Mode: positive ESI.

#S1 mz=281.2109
249.1848:100 [C16H25O2+ (loss of CH4O)];
203.1796:64 [C15H23+ (loss of C2H6O3)];
95.0861:58 [C7H11+];
121.1015:50 [C9H13+];
81.0706:49 [C6H9+];
133.1013:47 [C10H13+];
119.0859:44 [C9H11+];
107.0860:43 [C8H11+];
147.1168:42 [C11H15+];
109.1016:41 [C8H13+]
ID: The ion is C17H29O3+. Retention time: 10.7 min.

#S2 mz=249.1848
249.1850:100 [C16H25O2+ precursor];
213.1640:30 [C16H21+ (loss of 2 H2O)];
133.1012:30 [C10H13+];
217.1226:28;
189.1274:27 [C13H17O+ (loss of C3H8O)];
95.0860:27 [C7H11+];
147.1170:25 [C11H15+];
171.1171:24 [C13H15+ (loss of C3H10O2)];
231.1743:24 [C16H23O+ (loss of H2O)];
121.1013:21 [C9H13+]
ID: The ion is C16H25O2+. Retention time: 9.9 min.

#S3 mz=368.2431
333.2066:100 [C20H29O4+ (loss of H2O + NH3)];
319.1912:87 [C19H27O4+ (loss of CH7NO)];
301.1804:87 [C19H25O3+ (loss of CH9NO2)];
319.1541:86;
95.0860:83 [C7H11+];
119.0858:82 [C9H11+];
259.1331:81;
273.1843:79;
351.1786:73;
315.1954:73
ID: Ion C20H34NO5+, likely [M+NH4]+ of C20H30O5; structure open. Retention time: 9.8 min.

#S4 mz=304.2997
304.2998:100 [C21H38N+ precursor];
91.0547:47 [C7H7+];
212.2372:26 [C14H30N+ (loss of C7H8)];
273.1694:3;
95.0859:2 [C7H11+];
109.1013:2 [C8H13+]
ID: Benzododecinium, CCCCCCCCCCCC[N+](C)(C)Cc1ccccc1 or a close isomer (C21H38N, [M]+). Retention time: 10.1 min.
Candidates for C21H38N [M]+, with the chance of each: 95% Benzododecinium, CCCCCCCCCCCC[N+](C)(C)Cc1ccccc1; 5% something else

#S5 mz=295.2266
235.1691:100 [C15H23O2+ (loss of C3H8O)];
101.0602:87 [C5H9O2+];
263.2009:79 [C17H27O2+ (loss of CH4O)];
263.1647:76;
129.0549:72 [C6H9O3+];
221.1327:44;
217.1950:42 [C16H25+ (loss of C2H6O3)];
95.0860:37 [C7H11+];
98.9846:35;
133.1012:32 [C10H13+]
ID: The ion is C18H31O3+. Retention time: 10.7 min.

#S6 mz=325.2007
275.1643:100 [C17H23O3+ (loss of CH6O2)];
95.0860:47 [C7H11+];
111.0443:39 [C6H7O2+];
279.1959:38 [C17H27O3+ (loss of CH2O2)];
149.0961:36 [C10H13O+];
229.1585:35;
107.0858:33 [C8H11+];
81.0704:33 [C6H9+];
121.1014:31 [C9H13+];
233.1534:28
ID: The ion is C18H29O5+. Retention time: 10.0 min.

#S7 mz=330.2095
169.1046:100 [C10H17S+];
229.1257:44 [C12H21O2S+];
270.1885:28;
246.1522:21 [C12H24NO2S+ (loss of C5H8O)];
263.2006:19 [C17H27O2+ (loss of H5NOS)];
186.1311:16 [C10H20NS+];
235.2057:14 [C16H27O+ (loss of CH5NO2S)];
135.1170:13 [C10H15+];
284.1938:10;
102.0918:8 [C5H12NO+]
ID: Ion C17H32NO3S+, likely [M+H]+ of C17H31NO3S; structure open. Retention time: 10.5 min.

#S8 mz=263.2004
263.2010:100 [C17H27O2+ precursor];
235.2057:55 [C16H27O+ (loss of CO)];
95.0860:34 [C7H11+];
81.0705:34 [C6H9+];
121.1013:34 [C9H13+];
137.0961:29 [C9H13O+];
107.0859:27 [C8H11+];
109.1015:26 [C8H13+];
217.1950:25 [C16H25+ (loss of CH2O2)];
231.1378:24
ID: The ion is C17H27O2+. Retention time: 9.8 min.

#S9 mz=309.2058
137.0598:100 [C8H9O2+];
235.1119:89;
253.1219:60;
277.1804:50 [C17H25O3+ (loss of CH4O)];
175.0755:38;
295.1903:30;
95.0860:26 [C7H11+];
81.0705:21 [C6H9+];
121.1016:18 [C9H13+];
135.1168:18 [C10H15+]
ID: The ion is C18H29O4+. Retention time: 10.7 min.

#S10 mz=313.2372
281.2112:100 [C17H29O3+ (loss of CH4O)];
253.2163:67 [C16H29O2+ (loss of C2H4O2)];
95.0861:29 [C7H11+];
313.2350:27 [C18H33O4+ precursor];
81.0705:26 [C6H9+];
109.1016:20 [C8H13+];
121.1015:15 [C9H13+];
135.1170:14 [C10H15+];
245.1539:14;
263.2011:12 [C17H27O2+ (loss of CH6O2)]
ID: The ion is C18H33O4+. Retention time: 10.3 min.

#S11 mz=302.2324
235.1693:100 [C15H23O2+ (loss of CH9NO2)];
271.1903:25;
253.1798:17 [C15H25O3+ (loss of CH7NO)];
189.1640:16 [C14H21+];
207.1744:16 [C14H23O+ (loss of C2H9NO3)];
267.1954:11;
217.1590:8 [C15H21O+ (loss of CH11NO3)];
133.1013:7 [C10H13+];
239.2003:7;
95.0859:7 [C7H11+]
ID: Ion C16H32NO4+, likely [M+NH4]+ of C16H28O4; structure open. Retention time: 10.1 min.

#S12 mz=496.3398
184.0735:100 [C5H15NO4P+];
104.1074:84 [C5H14NO+];
496.3404:19 [C24H51NO7P+ precursor];
86.0970:18 [C5H12N+];
478.3296:10 [C24H49NO6P+ (loss of H2O)];
125.0001:8 [C2H6O4P+]
ID: [M+H]+ of LPC 16:0, C24H50NO7P (rule-based lipid annotation). Retention time: 10.2 min.

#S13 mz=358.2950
149.1325:100 [C11H17+];
263.2369:79 [C18H31O+ (loss of C2H9NO3)];
109.1015:75 [C8H13+];
95.0860:71 [C7H11+];
81.0705:62 [C6H9+];
163.1481:53 [C12H19+];
245.2263:53 [C18H29+];
135.1169:52 [C10H15+];
309.2421:45;
291.2317:33
ID: Ion C20H40NO4+, likely [M+NH4]+ of C20H36O4; structure open. Retention time: 10.5 min.

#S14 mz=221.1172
161.0962:100 [C11H13O+ (loss of C2H4O2)];
221.1169:87 [C13H17O3+ precursor];
165.0548:86 [C9H9O3+ (loss of C4H8)];
179.1068:70 [C11H15O2+ (loss of C2H2O)];
203.1068:24 [C13H15O2+ (loss of H2O)];
175.1118:24 [C12H15O+ (loss of CH2O2)];
137.0599:24 [C8H9O2+ (loss of C5H8O)];
133.1016:9 [C10H13+ (loss of C3H4O3)];
105.0703:8 [C8H9+];
193.1226:7 [C12H17O2+ (loss of CO)]
ID: Ion C13H17O3+, likely [M+H]+ of C13H16O3; structure open. Retention time: 10.3 min.
Candidates for C13H16O3 [M+H]+, with the chance of each: 15% CC(=O)C=CC12OC1(C)C=CC(=O)C2(C)C; 5% 7-tert-butyl-1-oxaspiro[4.5]deca-6,9-diene-2,8-dione, CC(C)(C)C1=CC2(C=CC1=O)CCC(=O)O2; 80% something else

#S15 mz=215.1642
155.1431:100 [C10H19O+ (loss of C2H4O2)];
183.1380:24 [C11H19O2+ (loss of CH4O)];
95.0860:19 [C7H11+];
81.0705:13 [C6H9+];
147.1169:7 [C11H15+ (loss of CH8O3)];
85.1018:5 [C6H13+];
215.1643:5 [C12H23O3+ precursor];
109.1015:5 [C8H13+];
121.1014:5 [C9H13+ (loss of C3H10O3)];
113.0964:4 [C7H13O+]
ID: The ion is C12H23O3+. Retention time: 9.9 min.

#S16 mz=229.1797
95.0860:100 [C7H11+];
151.1481:51 [C11H19+ (loss of C2H6O3)];
81.0704:40 [C6H9+];
109.1015:25 [C8H13+];
85.0653:22 [C5H9O+];
161.1324:20 [C12H17+ (loss of CH8O3)];
179.1429:19 [C12H19O+ (loss of CH6O2)];
215.1641:13 [C12H23O3+ (loss of CH2)];
197.1535:12 [C12H21O2+ (loss of CH4O)];
121.1014:6 [C9H13+]
ID: Ion C13H25O3+, likely [M+H]+ of C13H24O3; structure open. Class: Fatty Acyls. Retention time: 10.0 min.

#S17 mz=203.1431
203.1431:100 [C14H19O+ precursor];
185.1326:28 [C14H17+ (loss of H2O)];
170.1089:12 [C13H14+•];
119.0857:10 [C9H11+ (loss of C5H8O)];
161.0960:9 [C11H13O+ (loss of C3H6)];
157.1012:8 [C12H13+ (loss of C2H6O)];
133.1008:4 [C10H13+ (loss of C4H6O)];
105.0702:3 [C8H9+ (loss of C6H10O)];
147.1169:3 [C11H15+ (loss of C3H4O)];
159.1168:3 [C12H15+ (loss of C2H4O)]
ID: The ion is C14H19O+. Retention time: 10.4 min.

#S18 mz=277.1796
277.1801:100 [C17H25O3+ precursor];
245.1537:96 [C16H21O2+ (loss of CH4O)];
89.0602:68;
133.1011:59 [C10H13+];
173.1327:49 [C13H17+];
199.1481:47 [C15H19+ (loss of C2H6O3)];
217.1587:47 [C15H21O+ (loss of C2H4O2)];
217.1225:35 [C14H17O2+ (loss of C3H8O)];
259.1695:34 [C17H23O2+ (loss of H2O)];
95.0859:33 [C7H11+]
ID: The ion is C17H25O3+. Retention time: 10.0 min.

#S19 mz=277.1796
235.1693:100 [C15H23O2+ (loss of C2H2O)];
277.1801:97 [C17H25O3+ precursor];
246.1783:16;
179.1068:13 [C11H15O2+ (loss of C6H10O)];
249.0545:11;
205.0650:6;
150.1360:5;
95.0860:5 [C7H11+];
161.0961:4 [C11H13O+];
121.1018:4 [C9H13+]
ID: The ion is C17H25O3+. Retention time: 10.4 min.

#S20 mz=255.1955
95.0860:100 [C7H11+];
121.1014:82 [C9H13+];
81.0705:65 [C6H9+];
177.1643:64 [C13H21+ (loss of C2H6O3)];
107.0860:52 [C8H11+];
135.1169:45 [C10H15+];
93.0704:41 [C7H9+];
109.1015:40 [C8H13+];
97.1017:39 [C7H13+];
83.0862:32 [C6H11+]
ID: The ion is C15H27O3+. Retention time: 10.2 min.

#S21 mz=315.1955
187.1117:100 [C13H15O+];
315.1949:95 [C20H27O3+ precursor];
181.1586:49 [C12H21O+];
269.1721:43;
297.1842:37;
251.1624:24;
229.1952:23 [C17H25+ (loss of C3H2O3)];
95.0860:21 [C7H11+];
109.1015:19 [C8H13+];
81.0705:18 [C6H9+]
ID: The ion is C20H27O3+. Retention time: 10.1 min.

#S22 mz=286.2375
251.2006:100 [C16H27O2+ (loss of H2O + NH3)];
254.2112:76;
95.0860:35 [C7H11+];
135.1169:27 [C10H15+];
269.2110:26;
81.0706:26 [C6H9+];
109.1014:23 [C8H13+];
215.1796:22 [C16H23+ (loss of H9NO3)];
121.1014:22 [C9H13+];
93.0705:20 [C7H9+]
ID: Ion C16H32NO3+, likely [M+NH4]+ of C16H28O3; structure open. Retention time: 10.0 min.

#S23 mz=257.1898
257.1905:100 [C18H25O+ precursor];
173.1326:79 [C13H17+ (loss of C5H8O)];
95.0860:54 [C7H11+];
135.1170:40 [C10H15+];
133.1014:38 [C10H13+];
131.0857:36 [C10H11+];
109.1015:32 [C8H13+];
81.0705:26 [C6H9+];
145.1011:25 [C11H13+];
161.1326:22 [C12H17+ (loss of C6H8O)]
ID: The ion is C18H25O+. Retention time: 10.7 min.

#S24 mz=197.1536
141.0910:100 [C8H13O2+ (loss of C4H8)];
197.1535:83 [C12H21O2+ precursor];
95.0860:42 [C7H11+];
81.0705:17 [C6H9+];
109.1016:13 [C8H13+ (loss of C4H8O2)];
179.1066:8;
83.0860:7 [C6H11+];
121.1013:7 [C9H13+ (loss of C3H8O2)];
83.0497:7 [C5H7O+];
141.0547:6
ID: The ion is C12H21O2+. Retention time: 9.9 min.

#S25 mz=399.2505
199.0731:100 [C6H16O5P+];
299.1617:39;
101.0966:24 [C6H13O+];
83.0862:22 [C6H11+];
98.9847:18 [H4O4P+];
143.0105:16 [C2H8O5P+];
125.0001:7 [C2H6O4P+];
399.2538:6 [C18H40O7P+ precursor]
ID: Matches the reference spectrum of Tri(butoxyethyl)phosphate. Formula C18H39O7P, ion [M+H]+, structure CCCCOCCOP(=O)(OCCOCCCC)OCCOCCCC. Retention time: 10.4 min.

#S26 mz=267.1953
267.1955:100 [C16H27O3+ precursor];
239.2005:80 [C15H27O2+ (loss of CO)];
95.0860:46 [C7H11+];
235.1692:43 [C15H23O2+ (loss of CH4O)];
81.0705:34 [C6H9+];
109.1015:28 [C8H13+];
121.1013:21 [C9H13+];
203.1794:18 [C15H23+ (loss of CH2O2 + H2O)];
133.1013:17 [C10H13+];
107.0859:17 [C8H11+]
ID: The ion is C16H27O3+. May be an in-source fragment. Retention time: 10.1 min.

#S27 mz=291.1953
291.1952:100 [C18H27O3+ precursor];
249.1849:88 [C16H25O2+ (loss of C2H2O)];
231.1381:29 [C15H19O2+ (loss of C3H8O)];
273.1846:26;
259.1322:21;
121.1013:21 [C9H13+];
217.1224:20 [C14H17O2+ (loss of C4H10O)];
95.0861:19 [C7H11+];
171.1171:18 [C13H15+];
107.0858:18 [C8H11+]
ID: The ion is C18H27O3+. Retention time: 10.1 min.
Candidates for C18H26O3 [M+H]+, with the chance of each: 8% Inocoterone acetate, CCC1=C2CCC3(C)C(OC(C)=O)CCC3C2CCC1=O; 3% COC(=O)C1(C)CCCC2(C)C(C=CC(C)=O)=CCCC12; 3% 15,16-bisnor-13-oxo-8(17),11Elabdadien-19-oic acid, C=C1CCC2C(C)(C(=O)O)CCCC2(C)C1C=CC(C)=O; 86% something else

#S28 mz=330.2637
109.1015:100 [C8H13+];
217.1950:76 [C16H25+];
135.1169:67 [C10H15+];
281.2109:61;
235.2055:40 [C16H27O+ (loss of C2H9NO3)];
121.1014:37 [C9H13+];
139.1117:31 [C9H15O+];
81.0704:28 [C6H9+];
95.0860:28 [C7H11+];
173.1172:23 [C9H17O3+]
ID: Ion C18H36NO4+, likely [M+NH4]+ of C18H32O4; structure open. Retention time: 10.0 min.

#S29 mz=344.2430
295.1905:100 [C17H27O4+ (loss of CH7NO)];
277.1799:91 [C17H25O3+ (loss of CH9NO2)];
259.1691:15;
135.1169:15 [C10H15+];
249.1850:14 [C16H25O2+ (loss of C2H9NO3)];
95.0861:10 [C7H11+];
81.0705:8 [C6H9+];
153.1274:8 [C10H17O+];
107.0859:7 [C8H11+];
109.1016:7 [C8H13+]
ID: Ion C18H34NO5+, likely [M+NH4]+ of C18H30O5; structure open. Retention time: 9.8 min.

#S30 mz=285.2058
235.1693:100 [C15H23O2+ (loss of CH6O2)];
189.1638:20 [C14H21+ (loss of C2H8O4)];
253.1798:17 [C15H25O3+ (loss of CH4O)];
239.2005:15 [C15H27O2+ (loss of CH2O2)];
133.1013:12 [C10H13+];
207.1744:12 [C14H23O+ (loss of C2H6O3)];
217.1587:11 [C15H21O+ (loss of CH8O3)];
271.1905:8 [C15H27O4+ (loss of CH2)];
95.0860:8 [C7H11+];
199.1482:7 [C15H19+ (loss of CH10O4)]
ID: The ion is C16H29O4+. May be an in-source fragment. Retention time: 10.1 min.

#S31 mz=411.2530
89.0603:100;
173.1326:57 [C13H17+];
133.0861:42;
221.1171:36 [C13H17O3+];
394.3253:30;
90.0636:21;
189.1273:20 [C13H17O+];
121.1014:20 [C9H13+];
145.1013:19 [C11H13+];
191.1432:17 [C13H19O+]
ID: The ion is C26H35O4+. Retention time: 10.6 min.

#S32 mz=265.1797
233.1535:100 [C15H21O2+ (loss of CH4O)];
191.1068:78 [C12H15O2+ (loss of C4H10O)];
265.1808:63 [C16H25O3+ precursor];
95.0860:45 [C7H11+];
205.1586:41 [C14H21O+ (loss of C2H4O2)];
121.1014:40 [C9H13+];
81.0704:34 [C6H9+];
109.1014:34 [C8H13+];
107.0858:28 [C8H11+];
205.1222:28 [C13H17O2+ (loss of C3H8O)]
ID: The ion is C16H25O3+. Retention time: 10.0 min.

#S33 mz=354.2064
354.2063:100 [C22H28NO3+ precursor];
336.1961:56 [C22H26NO2+ (loss of H2O)];
308.2007:13;
290.1909:6 [C21H24N+ (loss of CH2O2 + H2O)];
266.1177:6 [C17H16NO2+ (loss of C5H12O)];
305.1759:5;
318.1838:5;
119.0858:4 [C9H11+];
253.1099:4;
254.1177:4 [C16H16NO2+]
ID: The ion is C22H28NO3+. Retention time: 10.2 min.

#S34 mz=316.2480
267.1954:100 [C16H27O3+ (loss of CH7NO)];
203.1795:56 [C15H23+];
165.1274:38 [C11H17O+];
81.0705:37 [C6H9+];
137.1326:28 [C10H17+];
95.0860:28 [C7H11+];
249.1848:26 [C16H25O2+ (loss of CH9NO2)];
121.1014:23 [C9H13+];
133.1013:20 [C10H13+];
147.1168:19 [C11H15+]
ID: Ion C17H34NO4+, likely [M+NH4]+ of C17H30O4; structure open. Retention time: 10.0 min.

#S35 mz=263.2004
263.2009:100 [C17H27O2+ precursor];
235.2056:45 [C16H27O+ (loss of CO)];
207.0951:42;
95.0860:40 [C7H11+];
81.0705:32 [C6H9+];
121.1014:30 [C9H13+];
107.0860:29 [C8H11+];
109.1015:26 [C8H13+];
135.1169:25 [C10H15+];
133.1012:23 [C10H13+]
ID: The ion is C17H27O2+. Retention time: 10.6 min.

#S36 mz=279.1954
247.1693:100 [C16H23O2+ (loss of CH4O)];
201.1639:21 [C15H21+ (loss of C2H6O3)];
159.1169:20 [C12H15+];
145.1013:20 [C11H13+];
191.1067:13 [C12H15O2+ (loss of C5H12O)];
251.1430:10;
205.1227:7 [C13H17O2+ (loss of C4H10O)];
219.1742:7 [C15H23O+ (loss of C2H4O2)];
131.0858:4 [C10H11+];
279.1957:4 [C17H27O3+ precursor]
ID: The ion is C17H27O3+. Retention time: 10.3 min.

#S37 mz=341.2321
281.2115:100 [C17H29O3+ (loss of C2H4O2)];
193.1224:86 [C12H17O2+];
253.1432:73;
115.0393:63 [C5H7O3+];
221.1171:59;
309.2072:54 [C18H29O4+ (loss of CH4O)];
137.0598:37 [C8H9O2+];
165.0547:34 [C9H9O3+];
249.1850:32 [C16H25O2+ (loss of C3H8O3)];
239.1272:28
ID: Ion C19H33O5+, likely [M+H]+ of C19H32O5; structure open. Retention time: 10.6 min.

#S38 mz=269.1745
95.0860:100 [C7H11+];
251.2007:96;
181.1586:94 [C12H21O+ (loss of C3H4O3)];
81.0705:91 [C6H9+];
255.1593:86 [C14H23O4+ (loss of CH2)];
109.1016:79 [C8H13+];
237.1483:77;
111.0444:73 [C6H7O2+];
121.1013:70 [C9H13+];
107.0858:67 [C8H11+]
ID: The ion is C15H25O4+. Retention time: 10.0 min.

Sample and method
Source given for the study: environmental samples
Acquired on: Q Exactive
Preparation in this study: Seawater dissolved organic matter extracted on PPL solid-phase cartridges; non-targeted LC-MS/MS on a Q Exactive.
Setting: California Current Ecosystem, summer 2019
Extract: PPL solid-phase extraction
Material: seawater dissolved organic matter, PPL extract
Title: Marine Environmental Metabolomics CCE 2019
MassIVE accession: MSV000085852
